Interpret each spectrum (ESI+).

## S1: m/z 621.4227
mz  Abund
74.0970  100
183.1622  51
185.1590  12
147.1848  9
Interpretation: No confident match or formula. tR 7.9 min.

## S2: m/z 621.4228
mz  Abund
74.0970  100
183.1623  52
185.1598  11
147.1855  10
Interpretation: Not annotated. tR 8.9 min.

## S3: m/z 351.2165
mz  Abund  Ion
167.1066  100  C10H15O2+
107.0859  55  C8H11+
287.2005  50  C19H27O2+ loss of CH2O2 + H2O
139.1118  13  C9H15O+
149.0959  10  C10H13O+
121.1017  9  C9H13+
74.0972  9
241.1959  7  C18H25+
303.3417  6
146.8290  5
277.0544  5
199.1109  5
54.9729  4
93.0701  4  C7H9+
Interpretation: Ion formula C20H31O5+; adduct and structure open. (p = 0.97). tR 8.6 min.

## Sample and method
Source given for the study: environmental samples
Acquired on: Q Exactive
Study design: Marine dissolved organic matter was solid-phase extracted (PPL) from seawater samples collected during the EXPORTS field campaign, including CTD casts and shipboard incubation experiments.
Method: LC-MS/MS positive mode, Q Exactive
Setting: shipboard incubation experiment
Material: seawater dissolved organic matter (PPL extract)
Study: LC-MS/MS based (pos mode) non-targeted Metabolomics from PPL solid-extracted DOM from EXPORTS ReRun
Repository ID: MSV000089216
